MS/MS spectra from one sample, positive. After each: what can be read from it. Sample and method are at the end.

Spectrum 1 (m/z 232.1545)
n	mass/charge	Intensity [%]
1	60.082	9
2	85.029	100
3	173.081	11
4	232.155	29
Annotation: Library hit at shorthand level: CAR 4:0 | C11H22NO4 | [M]+. The spectrum gives chain length, not branching or attachment site. Belongs to acylcarnitine. CE 27.5.
Fragment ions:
  60.082: C3H10N+
  85.029: C4H5O2+
  173.081: C8H13O4+
  232.155: precursor

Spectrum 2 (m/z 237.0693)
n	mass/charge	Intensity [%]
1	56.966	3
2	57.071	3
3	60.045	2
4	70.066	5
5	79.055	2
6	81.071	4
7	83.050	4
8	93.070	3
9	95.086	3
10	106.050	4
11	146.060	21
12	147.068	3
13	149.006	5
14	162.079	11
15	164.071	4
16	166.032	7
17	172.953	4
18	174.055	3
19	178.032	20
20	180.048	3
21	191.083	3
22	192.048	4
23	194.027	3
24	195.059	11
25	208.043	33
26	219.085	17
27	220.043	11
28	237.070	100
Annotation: Ion C11H13N2O2S+, likely [M+H]+ of C11H12N2O2S; structure open. Estimated probability 0.80. CE 27.5.
Fragment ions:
  57.071: C4H9+
  60.045: C2H6NO+
  70.066: C4H8N+
  79.055: C6H7+
  81.071: C6H9+
  83.050: C5H7O+
  93.070: C7H9+
  95.086: C7H11+
  146.060: C9H8NO+
  149.006: C8H5OS+
  162.079: C9H10N2O+•
  164.071: C9H10NO2+
  166.032: C8H8NOS+
  174.055: C10H8NO2+
  178.032: C9H8NOS+
  180.048: C9H10NOS+
  191.083: C10H11N2O2+
  192.048: C10H10NOS+
  194.027: C9H8NO2S+
  195.059: C9H11N2OS+
  208.043: C10H10NO2S+
  220.043: C11H10NO2S+
  237.070: precursor

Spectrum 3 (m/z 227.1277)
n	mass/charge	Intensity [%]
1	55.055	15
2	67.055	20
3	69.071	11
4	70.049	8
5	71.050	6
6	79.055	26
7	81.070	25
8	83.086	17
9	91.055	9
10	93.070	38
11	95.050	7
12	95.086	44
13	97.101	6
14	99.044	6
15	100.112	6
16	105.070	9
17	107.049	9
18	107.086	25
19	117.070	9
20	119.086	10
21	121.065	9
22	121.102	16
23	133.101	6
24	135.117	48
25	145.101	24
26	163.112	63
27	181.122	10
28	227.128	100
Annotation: Ion C12H19O4+, likely [M+H]+ of C12H18O4; structure open. Estimated probability 0.90. CE 27.5.
Fragment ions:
  55.055: C4H7+
  67.055: C5H7+
  69.071: C5H9+
  71.050: C4H7O+
  79.055: C6H7+
  81.070: C6H9+
  83.086: C6H11+
  91.055: C7H7+
  93.070: C7H9+
  95.050: C6H7O+
  95.086: C7H11+
  97.101: C7H13+
  99.044: C5H7O2+
  105.070: C8H9+
  107.049: C7H7O+
  107.086: C8H11+
  117.070: C9H9+
  119.086: C9H11+
  121.065: C8H9O+
  121.102: C9H13+
  133.101: C10H13+
  135.117: C10H15+
  145.101: C11H13+
  163.112: C11H15O+
  181.122: C11H17O2+
  227.128: precursor

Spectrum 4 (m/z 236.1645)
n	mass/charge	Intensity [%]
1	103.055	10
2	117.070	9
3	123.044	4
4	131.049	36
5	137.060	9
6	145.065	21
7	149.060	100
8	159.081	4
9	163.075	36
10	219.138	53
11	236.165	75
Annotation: The ion is C14H22NO2+. Class: Tetrahydroisoquinolines. Estimated probability 1.00. CE 27.5.
Fragment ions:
  103.055: C8H7+
  117.070: C9H9+
  123.044: C7H7O2+
  137.060: C8H9O2+
  149.060: C9H9O2+
  159.081: C11H11O+
  163.075: C10H11O2+
  219.138: C14H19O2+
  236.165: precursor

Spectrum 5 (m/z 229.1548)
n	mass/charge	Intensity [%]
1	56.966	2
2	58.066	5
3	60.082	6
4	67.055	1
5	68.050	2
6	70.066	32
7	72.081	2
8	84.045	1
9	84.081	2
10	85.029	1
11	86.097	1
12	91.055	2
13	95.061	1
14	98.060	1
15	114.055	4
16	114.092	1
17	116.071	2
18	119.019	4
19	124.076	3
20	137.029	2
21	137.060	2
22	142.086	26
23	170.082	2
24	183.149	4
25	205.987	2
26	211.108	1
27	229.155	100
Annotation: The ion is C11H21N2O3+. Class: Carboxylic acids and derivatives. Estimated probability 1.00. CE 27.5.
Structure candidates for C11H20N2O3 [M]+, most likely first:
  Tmap, CC(C(=O)N1CCCC1C(=O)[O-])[N+](C)(C)C 30%
  other 70%
Fragment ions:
  58.066: C3H8N+
  60.082: C3H10N+
  67.055: C5H7+
  68.050: C4H6N+
  70.066: C4H8N+
  72.081: C4H10N+
  84.045: C4H6NO+
  84.081: C5H10N+
  85.029: C4H5O2+
  86.097: C5H12N+
  91.055: C7H7+
  95.061: C5H7N2+
  98.060: C5H8NO+
  114.055: C5H8NO2+
  114.092: C6H12NO+
  116.071: C5H10NO2+
  124.076: C7H10NO+
  137.060: C8H9O2+
  142.086: C7H12NO2+
  170.082: C8H12NO3+
  183.149: C10H19N2O+
  229.155: precursor

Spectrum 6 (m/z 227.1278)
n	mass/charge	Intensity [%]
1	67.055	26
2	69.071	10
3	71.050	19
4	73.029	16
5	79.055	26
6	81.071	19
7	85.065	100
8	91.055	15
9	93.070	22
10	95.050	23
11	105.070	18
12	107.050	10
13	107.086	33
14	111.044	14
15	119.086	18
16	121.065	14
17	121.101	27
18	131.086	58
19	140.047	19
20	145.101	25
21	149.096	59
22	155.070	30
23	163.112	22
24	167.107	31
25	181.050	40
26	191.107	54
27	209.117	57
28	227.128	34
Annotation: Formula C12H18O4, ion [M+H]+. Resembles 12-hydroxyjasmonic acid (OCCC=CCC1C(=O)CCC1CC(=O)O) but not peak for peak; possibly an isomer. (Lipids and lipid-like molecules / Fatty Acyls). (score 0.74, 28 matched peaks). CE 27.5.
Fragment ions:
  79.055: C6H7+
  81.071: C6H9+
  85.065: C5H9O+
  91.055: C7H7+
  93.070: C7H9+
  95.050: C6H7O+
  105.070: C8H9+
  107.050: C7H7O+
  107.086: C8H11+
  111.044: C6H7O2+
  119.086: C9H11+
  121.065: C8H9O+
  121.101: C9H13+
  131.086: C10H11+
  145.101: C11H13+
  149.096: C10H13O+
  155.070: C8H11O3+
  163.112: C11H15O+
  167.107: C10H15O2+
  191.107: C12H15O2+
  209.117: C12H17O3+
  227.128: precursor

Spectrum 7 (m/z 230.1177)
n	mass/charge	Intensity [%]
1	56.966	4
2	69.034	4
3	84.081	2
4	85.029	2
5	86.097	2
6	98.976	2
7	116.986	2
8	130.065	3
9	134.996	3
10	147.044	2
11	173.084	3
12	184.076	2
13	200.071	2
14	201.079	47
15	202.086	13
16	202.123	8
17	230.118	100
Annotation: The ion is C14H16NO2+. Estimated probability 1.00. CE 27.5.
Fragment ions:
  69.034: C4H5O+
  84.081: C5H10N+
  85.029: C4H5O2+
  130.065: C9H8N+
  147.044: C9H7O2+
  184.076: C12H10NO+
  200.071: C12H10NO2+
  201.079: C12H11NO2+•
  202.086: C12H12NO2+
  202.123: C13H16NO+
  230.118: precursor

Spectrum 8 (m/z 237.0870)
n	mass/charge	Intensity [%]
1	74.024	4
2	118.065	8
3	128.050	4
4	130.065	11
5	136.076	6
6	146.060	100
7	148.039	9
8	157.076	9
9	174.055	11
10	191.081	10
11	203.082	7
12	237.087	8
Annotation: Ion C11H13N2O4+, likely [M+H]+ of C11H12N2O4; structure open. Estimated probability 0.95. CE 27.5.
Structure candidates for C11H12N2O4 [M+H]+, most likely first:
  O=C(O)C1CC2(OO)c3ccccc3NC2N1 22%
  NC(CC12OOC1Nc1ccccc12)C(=O)O 11%
  Formylkynurenine, NC(CC(=O)c1ccccc1NC=O)C(=O)O 8%
  O=C(O)C1CC2c3ccccc3N(O)C2(O)N1 7%
  2-amino-3-[(3S)-3-hydroperoxyindol-3-yl]propanoic acid, NC(CC1(OO)C=Nc2ccccc21)C(=O)O 6%
  other 46%
Fragment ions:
  74.024: C2H4NO2+
  118.065: C8H8N+
  128.050: C9H6N+
  130.065: C9H8N+
  136.076: C8H10NO+
  146.060: C9H8NO+
  148.039: C8H6NO2+
  157.076: C10H9N2+
  174.055: C10H8NO2+
  191.081: C10H11N2O2+
  237.087: precursor

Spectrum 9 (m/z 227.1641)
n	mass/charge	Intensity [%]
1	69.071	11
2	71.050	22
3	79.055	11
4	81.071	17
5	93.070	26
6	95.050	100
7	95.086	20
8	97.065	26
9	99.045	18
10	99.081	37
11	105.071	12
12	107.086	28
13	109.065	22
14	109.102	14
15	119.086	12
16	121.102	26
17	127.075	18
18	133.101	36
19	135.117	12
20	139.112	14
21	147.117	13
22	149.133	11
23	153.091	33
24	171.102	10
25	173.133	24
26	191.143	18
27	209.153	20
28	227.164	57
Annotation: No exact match. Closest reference: Walleminone, C=C1CC(O)C(O)C(C)C(=O)CC2C1CC2(C)C ([M+H]+ 253.1798), shifted by -26.0157 (-C2H2). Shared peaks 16, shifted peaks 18. So [M+H]+ of C13H22O3. The link is tentative. CE 27.5.
Fragment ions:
  69.071: C5H9+
  71.050: C4H7O+
  79.055: C6H7+
  81.071: C6H9+
  93.070: C7H9+
  95.050: C6H7O+
  95.086: C7H11+
  97.065: C6H9O+
  99.045: C5H7O2+
  99.081: C6H11O+
  105.071: C8H9+
  107.086: C8H11+
  109.065: C7H9O+
  109.102: C8H13+
  119.086: C9H11+
  121.102: C9H13+
  133.101: C10H13+
  135.117: C10H15+
  147.117: C11H15+
  149.133: C11H17+
  153.091: C9H13O2+
  191.143: C13H19O+
  227.164: precursor

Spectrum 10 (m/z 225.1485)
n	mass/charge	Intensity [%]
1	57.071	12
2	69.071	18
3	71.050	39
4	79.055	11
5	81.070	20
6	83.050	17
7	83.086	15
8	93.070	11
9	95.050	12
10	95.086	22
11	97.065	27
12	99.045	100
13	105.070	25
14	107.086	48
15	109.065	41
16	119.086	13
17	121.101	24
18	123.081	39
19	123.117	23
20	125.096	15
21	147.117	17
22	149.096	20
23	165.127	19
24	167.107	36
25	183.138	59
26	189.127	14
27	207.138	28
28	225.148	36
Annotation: The ion is C13H21O3+. Estimated probability 1.00. CE 27.5.
Fragment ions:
  57.071: C4H9+
  69.071: C5H9+
  71.050: C4H7O+
  79.055: C6H7+
  81.070: C6H9+
  83.050: C5H7O+
  83.086: C6H11+
  93.070: C7H9+
  95.050: C6H7O+
  95.086: C7H11+
  97.065: C6H9O+
  99.045: C5H7O2+
  105.070: C8H9+
  107.086: C8H11+
  109.065: C7H9O+
  119.086: C9H11+
  121.101: C9H13+
  123.081: C8H11O+
  123.117: C9H15+
  125.096: C8H13O+
  147.117: C11H15+
  149.096: C10H13O+
  165.127: C11H17O+
  167.107: C10H15O2+
  183.138: C11H19O2+
  189.127: C13H17O+
  207.138: C13H19O2+
  225.148: precursor

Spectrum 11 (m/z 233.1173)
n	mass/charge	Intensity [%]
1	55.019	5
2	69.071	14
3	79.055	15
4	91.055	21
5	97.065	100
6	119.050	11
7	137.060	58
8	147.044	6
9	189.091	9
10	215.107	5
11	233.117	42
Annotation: The ion is C14H17O3+. Estimated probability 1.00. CE 27.5.
Fragment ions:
  55.019: C3H3O+
  69.071: C5H9+
  79.055: C6H7+
  91.055: C7H7+
  97.065: C6H9O+
  119.050: C8H7O+
  137.060: C8H9O2+
  147.044: C9H7O2+
  189.091: C12H13O2+
  215.107: C14H15O2+
  233.117: precursor

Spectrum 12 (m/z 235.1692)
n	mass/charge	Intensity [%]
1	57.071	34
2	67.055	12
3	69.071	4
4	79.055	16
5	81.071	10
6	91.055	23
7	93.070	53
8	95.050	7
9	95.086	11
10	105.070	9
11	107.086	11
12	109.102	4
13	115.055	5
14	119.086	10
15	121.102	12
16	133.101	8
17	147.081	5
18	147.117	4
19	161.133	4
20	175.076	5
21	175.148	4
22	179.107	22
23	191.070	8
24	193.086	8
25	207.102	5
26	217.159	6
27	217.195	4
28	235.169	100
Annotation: The ion is C15H23O2+. Estimated probability 1.00. CE 27.5.
Fragment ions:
  57.071: C4H9+
  67.055: C5H7+
  69.071: C5H9+
  79.055: C6H7+
  81.071: C6H9+
  91.055: C7H7+
  93.070: C7H9+
  95.050: C6H7O+
  95.086: C7H11+
  105.070: C8H9+
  107.086: C8H11+
  109.102: C8H13+
  115.055: C9H7+
  119.086: C9H11+
  121.102: C9H13+
  133.101: C10H13+
  147.081: C10H11O+
  147.117: C11H15+
  161.133: C12H17+
  175.148: C13H19+
  179.107: C11H15O2+
  217.159: C15H21O+
  235.169: precursor

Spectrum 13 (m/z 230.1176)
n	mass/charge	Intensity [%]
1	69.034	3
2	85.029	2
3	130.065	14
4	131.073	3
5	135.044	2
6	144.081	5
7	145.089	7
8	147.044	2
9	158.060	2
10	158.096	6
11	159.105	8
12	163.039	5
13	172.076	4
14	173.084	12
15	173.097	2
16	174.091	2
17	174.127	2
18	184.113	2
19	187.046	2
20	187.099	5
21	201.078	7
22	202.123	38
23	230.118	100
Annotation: The ion is C14H16NO2+. Estimated probability 1.00. CE 27.5.
Fragment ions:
  69.034: C4H5O+
  85.029: C4H5O2+
  130.065: C9H8N+
  135.044: C8H7O2+
  144.081: C10H10N+
  145.089: C10H11N+•
  147.044: C9H7O2+
  158.060: C10H8NO+
  158.096: C11H12N+
  159.105: C11H13N+•
  172.076: C11H10NO+
  173.084: C11H11NO+•
  173.097: C12H13O+
  174.091: C11H12NO+
  174.127: C12H16N+
  184.113: C13H14N+
  187.099: C12H13NO+•
  201.078: C12H11NO2+•
  202.123: C13H16NO+
  230.118: precursor

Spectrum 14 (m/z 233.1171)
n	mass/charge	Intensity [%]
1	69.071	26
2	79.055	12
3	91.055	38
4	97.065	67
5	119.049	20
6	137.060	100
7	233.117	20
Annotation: The ion is C14H17O3+. Estimated probability 1.00. CE 27.5.
Fragment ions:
  69.071: C5H9+
  79.055: C6H7+
  91.055: C7H7+
  97.065: C6H9O+
  119.049: C8H7O+
  137.060: C8H9O2+
  233.117: precursor

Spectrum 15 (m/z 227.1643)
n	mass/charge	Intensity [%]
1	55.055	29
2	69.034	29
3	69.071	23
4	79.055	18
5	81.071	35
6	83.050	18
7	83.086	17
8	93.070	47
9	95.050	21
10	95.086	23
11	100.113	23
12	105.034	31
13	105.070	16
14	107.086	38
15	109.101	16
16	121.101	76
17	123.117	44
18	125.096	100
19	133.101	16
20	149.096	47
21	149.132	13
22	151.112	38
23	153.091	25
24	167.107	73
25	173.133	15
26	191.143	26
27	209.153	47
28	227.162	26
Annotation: The ion is C13H23O3+. Estimated probability 1.00. CE 27.5.
Fragment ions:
  55.055: C4H7+
  69.034: C4H5O+
  69.071: C5H9+
  79.055: C6H7+
  81.071: C6H9+
  83.050: C5H7O+
  83.086: C6H11+
  93.070: C7H9+
  95.050: C6H7O+
  95.086: C7H11+
  105.034: C7H5O+
  105.070: C8H9+
  107.086: C8H11+
  109.101: C8H13+
  121.101: C9H13+
  123.117: C9H15+
  125.096: C8H13O+
  133.101: C10H13+
  149.096: C10H13O+
  149.132: C11H17+
  151.112: C10H15O+
  153.091: C9H13O2+
  167.107: C10H15O2+
  173.133: C13H17+
  191.143: C13H19O+
  209.153: C13H21O2+
  227.162: precursor

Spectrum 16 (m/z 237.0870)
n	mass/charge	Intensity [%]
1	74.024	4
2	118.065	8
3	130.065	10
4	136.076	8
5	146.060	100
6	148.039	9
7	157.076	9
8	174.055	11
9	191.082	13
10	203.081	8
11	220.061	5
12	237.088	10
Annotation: Ion C11H13N2O4+, likely [M+H]+ of C11H12N2O4; structure open. Estimated probability 0.95. CE 27.5.
Structure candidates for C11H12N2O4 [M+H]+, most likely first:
  O=C(O)C1CC2(OO)c3ccccc3NC2N1 22%
  NC(CC12OOC1Nc1ccccc12)C(=O)O 11%
  Formylkynurenine, NC(CC(=O)c1ccccc1NC=O)C(=O)O 8%
  O=C(O)C1CC2c3ccccc3N(O)C2(O)N1 7%
  2-amino-3-[(3S)-3-hydroperoxyindol-3-yl]propanoic acid, NC(CC1(OO)C=Nc2ccccc21)C(=O)O 6%
  other 46%
Fragment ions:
  74.024: C2H4NO2+
  118.065: C8H8N+
  130.065: C9H8N+
  136.076: C8H10NO+
  146.060: C9H8NO+
  148.039: C8H6NO2+
  157.076: C10H9N2+
  174.055: C10H8NO2+
  191.082: C10H11N2O2+
  220.061: C11H10NO4+
  237.088: precursor

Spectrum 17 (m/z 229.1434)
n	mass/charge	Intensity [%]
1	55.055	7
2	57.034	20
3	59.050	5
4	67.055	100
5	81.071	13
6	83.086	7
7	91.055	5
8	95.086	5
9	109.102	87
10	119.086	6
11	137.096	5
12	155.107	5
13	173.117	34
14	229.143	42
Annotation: Ion C12H21O4+, likely [M+H]+ of C12H20O4; structure open. Estimated probability 0.96. CE 27.5.
Fragment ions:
  55.055: C4H7+
  57.034: C3H5O+
  59.050: C3H7O+
  67.055: C5H7+
  81.071: C6H9+
  83.086: C6H11+
  91.055: C7H7+
  95.086: C7H11+
  109.102: C8H13+
  119.086: C9H11+
  137.096: C9H13O+
  155.107: C9H15O2+
  173.117: C9H17O3+
  229.143: precursor

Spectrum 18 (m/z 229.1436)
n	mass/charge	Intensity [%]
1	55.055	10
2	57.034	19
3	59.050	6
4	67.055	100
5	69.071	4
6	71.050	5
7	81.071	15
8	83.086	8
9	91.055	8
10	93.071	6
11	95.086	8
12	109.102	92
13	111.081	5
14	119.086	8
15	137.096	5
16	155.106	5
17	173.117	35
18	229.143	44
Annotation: Ion C12H21O4+, likely [M+H]+ of C12H20O4; structure open. Estimated probability 0.95. CE 27.5.
Fragment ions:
  55.055: C4H7+
  57.034: C3H5O+
  59.050: C3H7O+
  67.055: C5H7+
  69.071: C5H9+
  71.050: C4H7O+
  81.071: C6H9+
  83.086: C6H11+
  91.055: C7H7+
  93.071: C7H9+
  95.086: C7H11+
  109.102: C8H13+
  111.081: C7H11O+
  119.086: C9H11+
  137.096: C9H13O+
  155.106: C9H15O2+
  173.117: C9H17O3+
  229.143: precursor

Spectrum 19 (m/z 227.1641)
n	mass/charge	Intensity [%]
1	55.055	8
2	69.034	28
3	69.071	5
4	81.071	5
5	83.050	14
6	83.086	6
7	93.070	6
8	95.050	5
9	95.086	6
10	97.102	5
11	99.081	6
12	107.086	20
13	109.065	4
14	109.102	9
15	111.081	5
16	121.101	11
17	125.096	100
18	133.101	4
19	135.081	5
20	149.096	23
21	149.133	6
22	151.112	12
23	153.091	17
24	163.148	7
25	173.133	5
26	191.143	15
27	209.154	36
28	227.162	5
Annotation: Ion C13H23O3+, likely [M+H]+ of C13H22O3; structure open. Estimated probability 0.98. CE 27.5.
Fragment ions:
  55.055: C4H7+
  69.034: C4H5O+
  69.071: C5H9+
  81.071: C6H9+
  83.050: C5H7O+
  83.086: C6H11+
  93.070: C7H9+
  95.050: C6H7O+
  95.086: C7H11+
  97.102: C7H13+
  99.081: C6H11O+
  107.086: C8H11+
  109.065: C7H9O+
  109.102: C8H13+
  111.081: C7H11O+
  121.101: C9H13+
  125.096: C8H13O+
  133.101: C10H13+
  149.096: C10H13O+
  149.133: C11H17+
  151.112: C10H15O+
  153.091: C9H13O2+
  163.148: C12H19+
  173.133: C13H17+
  191.143: C13H19O+
  209.154: C13H21O2+
  227.162: precursor

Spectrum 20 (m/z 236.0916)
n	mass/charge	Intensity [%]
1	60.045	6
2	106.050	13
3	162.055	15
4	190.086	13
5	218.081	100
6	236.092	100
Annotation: Ion C12H14NO4+, likely [M+H]+ of C12H13NO4; structure open. Estimated probability 0.76. CE 27.5.
Fragment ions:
  60.045: C2H6NO+
  106.050: C3H8NO3+
  162.055: C9H8NO2+
  190.086: C11H12NO2+
  218.081: C12H12NO3+
  236.092: precursor

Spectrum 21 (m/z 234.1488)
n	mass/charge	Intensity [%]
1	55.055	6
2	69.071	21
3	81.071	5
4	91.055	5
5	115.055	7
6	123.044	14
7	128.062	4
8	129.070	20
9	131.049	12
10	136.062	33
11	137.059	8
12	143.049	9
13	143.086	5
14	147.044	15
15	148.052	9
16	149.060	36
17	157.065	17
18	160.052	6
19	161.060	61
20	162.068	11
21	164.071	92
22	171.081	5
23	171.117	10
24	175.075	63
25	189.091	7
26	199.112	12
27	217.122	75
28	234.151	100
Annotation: The ion is C14H20NO2+. Estimated probability 1.00. CE 27.5.
Fragment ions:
  55.055: C4H7+
  69.071: C5H9+
  81.071: C6H9+
  91.055: C7H7+
  115.055: C9H7+
  123.044: C7H7O2+
  129.070: C10H9+
  131.049: C9H7O+
  137.059: C8H9O2+
  143.086: C11H11+
  147.044: C9H7O2+
  149.060: C9H9O2+
  157.065: C11H9O+
  161.060: C10H9O2+
  162.068: C10H10O2+•
  164.071: C9H10NO2+
  171.081: C12H11O+
  171.117: C13H15+
  175.075: C11H11O2+
  189.091: C12H13O2+
  199.112: C14H15O+
  217.122: C14H17O2+
  234.151: precursor

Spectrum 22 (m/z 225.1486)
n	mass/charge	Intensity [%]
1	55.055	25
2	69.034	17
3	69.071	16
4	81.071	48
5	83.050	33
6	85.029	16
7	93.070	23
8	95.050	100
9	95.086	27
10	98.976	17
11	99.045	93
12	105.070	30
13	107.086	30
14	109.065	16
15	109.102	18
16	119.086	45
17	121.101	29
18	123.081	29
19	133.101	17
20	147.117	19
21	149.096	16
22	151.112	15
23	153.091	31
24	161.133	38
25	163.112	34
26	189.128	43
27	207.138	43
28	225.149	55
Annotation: The ion is C13H21O3+. Estimated probability 1.00. CE 27.5.
Fragment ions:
  55.055: C4H7+
  69.034: C4H5O+
  69.071: C5H9+
  81.071: C6H9+
  83.050: C5H7O+
  85.029: C4H5O2+
  93.070: C7H9+
  95.050: C6H7O+
  95.086: C7H11+
  99.045: C5H7O2+
  105.070: C8H9+
  107.086: C8H11+
  109.065: C7H9O+
  109.102: C8H13+
  119.086: C9H11+
  121.101: C9H13+
  123.081: C8H11O+
  133.101: C10H13+
  147.117: C11H15+
  149.096: C10H13O+
  151.112: C10H15O+
  153.091: C9H13O2+
  161.133: C12H17+
  163.112: C11H15O+
  189.128: C13H17O+
  207.138: C13H19O2+
  225.149: precursor

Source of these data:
Source given for the study: Musa balbisiana
Acquired on: Q Exactive
Title: Reference metabolome of Musa balbisiana, several tissues, redundant spectra removed
